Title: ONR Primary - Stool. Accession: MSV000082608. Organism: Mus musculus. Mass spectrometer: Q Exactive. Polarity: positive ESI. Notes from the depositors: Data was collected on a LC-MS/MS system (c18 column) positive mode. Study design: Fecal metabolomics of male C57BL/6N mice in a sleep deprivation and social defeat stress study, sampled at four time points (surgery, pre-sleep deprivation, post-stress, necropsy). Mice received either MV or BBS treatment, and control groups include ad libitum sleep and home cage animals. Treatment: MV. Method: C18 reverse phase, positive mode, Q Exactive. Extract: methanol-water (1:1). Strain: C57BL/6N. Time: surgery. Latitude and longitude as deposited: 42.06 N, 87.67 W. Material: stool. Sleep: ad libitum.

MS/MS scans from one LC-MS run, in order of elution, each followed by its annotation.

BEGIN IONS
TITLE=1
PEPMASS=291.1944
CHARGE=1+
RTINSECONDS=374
291.195 56 C18H27O3+ (precursor)
245.189 32 C17H25O+ loss of CH2O2
193.124 8
171.101 10 C9H15O3+ loss of C9H12
165.091 100 C10H13O2+ loss of C8H14O
135.080 13 C9H11O+ loss of C9H16O2
133.101 9 C10H13+ loss of C8H14O3
109.101 12 C8H13+ loss of C10H14O3
107.085 30 C8H11+ loss of C10H16O3
95.086 8 C7H11+ loss of C11H16O3
93.070 33 C7H9+ loss of C11H18O3
81.070 13 C6H9+
79.054 12 C6H7+
67.054 26 C5H7+
END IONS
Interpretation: Ion formula C18H27O3+; adduct and structure open. Confidence 0.99.

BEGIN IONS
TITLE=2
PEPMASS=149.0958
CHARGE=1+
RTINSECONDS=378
149.096 100 C10H13O+ (precursor)
121.101 31 C9H13+ loss of CO
121.065 5 C8H9O+ loss of C2H4
121.028 24
107.085 29 C8H11+ loss of C2H2O
105.070 7 C8H9+ loss of C2H4O
105.033 7 C7H5O+ loss of C3H8
93.070 43 C7H9+ loss of C3H4O
81.070 9 C6H9+ loss of C4H4O
79.054 12 C6H7+ loss of C4H6O
57.003 4
END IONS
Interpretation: Ion formula C10H13O+; adduct and structure open. Confidence 1.00.

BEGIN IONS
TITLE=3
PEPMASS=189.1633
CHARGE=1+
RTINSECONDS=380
189.164 100 C14H21+ (precursor)
149.023 12
147.117 25 C11H15+ loss of C3H6
133.101 36 C10H13+ loss of C4H8
130.094 6
119.085 34 C9H11+ loss of C5H10
105.070 25 C8H9+ loss of C6H12
95.085 22 C7H11+ loss of C7H10
81.070 6 C6H9+ loss of C8H12
56.977 5
END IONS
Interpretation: Ion formula C14H21+; adduct and structure open. Confidence 1.00.

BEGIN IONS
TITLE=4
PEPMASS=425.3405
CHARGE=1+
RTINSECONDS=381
425.340 61 C29H45O2+ (precursor)
249.185 36 C16H25O2+ loss of C13H20
203.179 39 C15H23+
189.164 38 C14H21+
177.163 48 C13H21+
149.132 69 C11H17+
147.116 38 C11H15+
135.116 37 C10H15+
133.101 63 C10H13+
121.101 80 C9H13+
119.085 40 C9H11+
109.101 50 C8H13+
107.086 46 C8H11+
95.085 100 C7H11+
END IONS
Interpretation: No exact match. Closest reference: a known compound, CC(=CCCC(C)C1CCC2(C)C3=CCC4C(C)(C)C(=O)CCC4(C)C3CCC12C)C(=O)O ([M+H]+ 455.3520), shifted by -30.0106 (-CH2O). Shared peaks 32, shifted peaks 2. Formula C29H44O2, [M+H]+. The scaffold is a hypothesis.

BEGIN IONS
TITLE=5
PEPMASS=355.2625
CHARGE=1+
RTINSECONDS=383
355.262 91 C24H35O2+ (precursor)
337.253 23 C24H33O+ loss of H2O
310.258 9
309.257 100 C23H33+ loss of CH2O2
213.163 10 C16H21+ loss of C8H14O2
199.148 9 C15H19+ loss of C9H16O2
173.133 9 C13H17+ loss of C11H18O2
149.132 24 C11H17+
145.101 80 C11H13+
135.117 9 C10H15+
133.101 10 C10H13+
121.101 7 C9H13+
109.101 10 C8H13+
107.086 28 C8H11+
END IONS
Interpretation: Ion formula C24H35O2+; adduct and structure open. Confidence 1.00.

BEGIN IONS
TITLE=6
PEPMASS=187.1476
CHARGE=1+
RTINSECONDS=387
187.148 100 C14H19+ (precursor)
172.124 4
159.117 11 C12H15+ loss of C2H4
145.101 60 C11H13+ loss of C3H6
133.101 3 C10H13+ loss of C4H6
131.086 12 C10H11+ loss of C4H8
119.086 5 C9H11+ loss of C5H8
88.022 17
87.054 3
83.086 5 C6H11+ loss of C8H8
81.070 3 C6H9+ loss of C8H10
77.049 2
66.990 2
END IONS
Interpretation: Ion formula C14H19+; adduct and structure open. Confidence 1.00.

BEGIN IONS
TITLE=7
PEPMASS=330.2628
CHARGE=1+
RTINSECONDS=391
312.251 15
237.222 4 C16H29O+ loss of C2H7NO3
219.211 7 C16H27+ loss of C2H9NO4
149.133 4 C11H17+ loss of C7H19NO4
135.117 9 C10H15+ loss of C8H21NO4
121.101 12 C9H13+
97.101 13 C7H13+
95.086 7 C7H11+
83.086 13 C6H11+
81.070 5 C6H9+
76.039 100 C2H6NO2+
69.070 10 C5H9+
67.055 4 C5H7+
57.070 7 C4H9+
END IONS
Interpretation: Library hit: 3-hydroxyhexadecanoyl glycine; C18H35NO4; [M+H]+; CCCCCCCCCCCCCC(O)CC(=O)NCC(=O)O. Branching and double-bond position are not determined by this spectrum.

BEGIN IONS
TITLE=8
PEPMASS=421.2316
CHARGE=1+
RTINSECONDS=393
421.232 100 C18H39NaO7P+ (precursor)
321.143 36 C12H27NaO6P+ loss of C6H12O
221.055 17 C6H15NaO5P+
203.044 8 C6H13NaO4P+
146.981 48 C2H5NaO4P+
141.089 3 C6H14NaO2+
END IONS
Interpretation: C18H39NaO7P+; most likely C18H39O7P as [M+Na]+. No structure assigned. Confidence 1.00.
Candidates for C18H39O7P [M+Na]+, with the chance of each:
Tri(butoxyethyl)phosphate, CCCCOCCOP(=O)(OCCOCCCC)OCCOCCCC, p=0.17
none of these, p=0.83

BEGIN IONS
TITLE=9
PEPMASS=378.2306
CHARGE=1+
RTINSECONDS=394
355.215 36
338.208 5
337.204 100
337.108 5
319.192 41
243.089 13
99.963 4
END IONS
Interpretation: Unassigned.

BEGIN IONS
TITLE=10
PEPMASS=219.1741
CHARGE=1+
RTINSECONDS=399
219.174 100 C15H23O+ (precursor)
201.163 13 C15H21+ loss of H2O
173.133 9
161.133 7 C12H17+ loss of C3H6O
154.975 6
131.958 6
130.144 6
121.101 11 C9H13+ loss of C6H10O
119.085 6 C9H11+ loss of C6H12O
107.086 10 C8H11+ loss of C7H12O
69.957 5
END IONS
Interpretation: Ion formula C15H23O+; adduct and structure open. Confidence 1.00.
Candidates, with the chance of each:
Longiferone B, C=C(C)C1CCC2(C)CC=C(C)C(=O)CC12 as [M+H]+, p=0.11
C=C(C)C1CC(=O)C2(C)CC=CC(C)C2C1 as [M+H]+, p=0.11
5-hydroxyculmorin, CC1(C)C(O)CCC2(C)C3C(O)CC2(C)C(O)C31 as [M+H-2H2O]+, p=0.05
none of these, p=0.73

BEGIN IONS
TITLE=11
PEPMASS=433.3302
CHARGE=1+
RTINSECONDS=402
433.332 9 C27H45O4+ (precursor)
415.319 22 C27H43O3+ loss of H2O
357.279 8 C24H37O2+ loss of C3H8O2
274.225 13
273.250 4
273.221 100 C19H29O+ loss of C8H16O3
256.215 3
255.211 35 C19H27+ loss of C8H18O4
161.132 36 C12H17+
159.117 4 C12H15+
147.117 5 C11H15+
145.101 4
113.059 4
85.065 4 C5H9O+
END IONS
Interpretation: Ion formula C27H45O4+; adduct and structure open. Confidence 1.00.

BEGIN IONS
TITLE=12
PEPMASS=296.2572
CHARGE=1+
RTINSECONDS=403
296.258 3 C18H34NO2+ (precursor)
279.251 5
278.247 100 C18H32NO+ loss of H2O
250.938 5
250.253 10 C17H32N+ loss of CH2O2
232.928 12
186.923 3
110.060 15 C6H8NO+ loss of C12H26O
95.086 4 C7H11+
83.085 3
81.070 4
69.070 3
57.070 3
55.055 2
END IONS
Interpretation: Ion formula C18H34NO2+; adduct and structure open. Confidence 0.99.

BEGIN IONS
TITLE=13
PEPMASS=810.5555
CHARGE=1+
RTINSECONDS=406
291.230 14 C19H31O2+
247.205 21 C17H27O+
177.113 7 C8H17O4+
165.090 5 C10H13O2+
147.081 5 C10H11O+
133.086 53 C6H13O3+
131.070 7 C6H11O3+
121.065 6 C8H9O+
91.914 5
89.060 100 C4H9O2+
87.044 28 C4H7O2+
85.101 20 C6H13+
71.086 30 C5H11+
57.070 17 C4H9+
END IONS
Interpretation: C41H80NO14+; most likely C41H76O14 as [M+NH4]+. No structure assigned. Confidence 0.93.
Candidates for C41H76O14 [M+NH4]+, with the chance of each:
CCCCCCCCCc1ccc(OCCOCCOCCOCCOCCOCCOCCOCCOCCOCCOCCOCCOCCO)cc1, p=0.46
CCCCCCC(C)(C)c1ccc(OCCOCCOCCOCCOCCOCCOCCOCCOCCOCCOCCOCCOCCO)cc1, p=0.07
CCC(C)CCC(CC)c1ccc(OCCOCCOCCOCCOCCOCCOCCOCCOCCOCCOCCOCCOCCO)cc1, p=0.05
CCCCCC(C)(CC)c1ccc(OCCOCCOCCOCCOCCOCCOCCOCCOCCOCCOCCOCCOCCO)cc1, p=0.04
none of these, p=0.38

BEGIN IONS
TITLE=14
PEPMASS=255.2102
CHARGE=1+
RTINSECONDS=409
255.210 100 C19H27+ (precursor)
232.927 4
220.022 3
199.147 3 C15H19+ loss of C4H8
173.132 15 C13H17+ loss of C6H10
161.132 4 C12H17+ loss of C7H10
159.117 4 C12H15+ loss of C7H12
158.928 2
147.117 11 C11H15+ loss of C8H12
145.101 3 C11H13+ loss of C8H14
105.070 2 C8H9+ loss of C11H18
91.913 2
85.028 2
83.085 3 C6H11+ loss of C13H16
END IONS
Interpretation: Ion formula C19H27+; adduct and structure open. Confidence 1.00.

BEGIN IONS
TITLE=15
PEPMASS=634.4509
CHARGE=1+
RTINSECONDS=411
357.785 6
291.231 22 C19H31O2+
247.206 19 C17H27O+
177.112 8 C8H17O4+
165.091 11 C10H13O2+
147.080 5 C10H11O+
133.086 61 C6H13O3+
121.065 21 C8H9O+
91.909 8
89.060 100 C4H9O2+
87.044 11 C4H7O2+
85.101 24 C6H13+
71.086 42 C5H11+
57.070 18 C4H9+
END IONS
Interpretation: Level 2: Nonoxynol-9 | C33H60O10 | [M+NH4]+ | CCCCCCCCCc1ccc(OCCOCCOCCOCCOCCOCCOCCOCCOCCO)cc1

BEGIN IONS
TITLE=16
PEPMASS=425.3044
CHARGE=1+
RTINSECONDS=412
425.304 100 C28H41O3+ (precursor)
391.296 3
217.158 6 C15H21O+
203.143 4 C14H19O+
189.127 3 C13H17O+
181.958 3
159.117 3 C12H15+
149.096 15 C10H13O+
119.844 3
91.910 3
69.070 2 C5H9+
51.973 2
50.962 2
END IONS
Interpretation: Ion formula C28H41O3+; adduct and structure open. Confidence 1.00.

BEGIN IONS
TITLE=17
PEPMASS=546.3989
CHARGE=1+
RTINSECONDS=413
403.230 7
291.232 28 C19H31O2+
247.205 24 C17H27O+
209.118 8 C12H17O3+
177.111 17
165.091 23 C10H13O2+
136.139 5
133.086 48
121.064 33 C8H9O+
89.060 100
87.044 6 C4H7O2+
85.101 23 C6H13+
71.086 49 C5H11+
57.070 10 C4H9+
END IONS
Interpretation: C29H56NO8+; most likely C29H52O8 as [M+NH4]+. No structure assigned. Confidence 0.98.
Candidates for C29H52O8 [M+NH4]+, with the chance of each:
CCCCCCCCCc1ccc(OCCOCCOCCOCCOCCOCCOCCO)cc1, p=0.49
CCCCCCC(C)(C)c1ccc(OCCOCCOCCOCCOCCOCCOCCO)cc1, p=0.06
CCC(C)CCC(CC)c1ccc(OCCOCCOCCOCCOCCOCCOCCO)cc1, p=0.05
CC(C)CCCCCCc1ccc(OCCOCCOCCOCCOCCOCCOCCO)cc1, p=0.03
none of these, p=0.37

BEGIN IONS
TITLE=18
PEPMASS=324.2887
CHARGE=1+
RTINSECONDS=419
324.289 19 C20H38NO2+ (precursor)
307.262 4 C20H35O2+ loss of NH3
306.276 5
133.101 2
123.116 3
109.101 6 C8H13+
95.085 11 C7H11+
93.070 2
81.070 9 C6H9+
69.070 4
67.054 6 C5H7+
62.060 100 C2H8NO+
END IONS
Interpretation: Lipid NAE 18:2 (C20H37NO2, [M+H]+); chains and positions are not fixed. Confidence 0.98.

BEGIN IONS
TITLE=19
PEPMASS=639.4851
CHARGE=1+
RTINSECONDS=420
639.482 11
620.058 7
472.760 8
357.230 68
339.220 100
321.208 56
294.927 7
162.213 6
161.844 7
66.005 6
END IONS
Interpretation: Unassigned.

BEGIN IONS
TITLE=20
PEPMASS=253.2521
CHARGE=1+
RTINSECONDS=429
253.253 12 C17H33O+ (precursor)
141.127 57 C9H17O+ loss of C8H16
123.117 30 C9H15+ loss of C8H18O
109.101 28 C8H13+ loss of C9H20O
97.101 21 C7H13+ loss of C10H20O
95.086 33 C7H11+ loss of C10H22O
83.086 11 C6H11+ loss of C11H22O
81.070 65 C6H9+ loss of C11H24O
73.065 6 C4H9O+ loss of C13H24
71.086 82 C5H11+ loss of C12H22O
69.070 19 C5H9+ loss of C12H24O
67.054 32 C5H7+ loss of C12H26O
57.070 100 C4H9+ loss of C13H24O
55.055 8 C4H7+ loss of C13H26O
END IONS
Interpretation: Ion formula C17H33O+; adduct and structure open. Confidence 1.00.
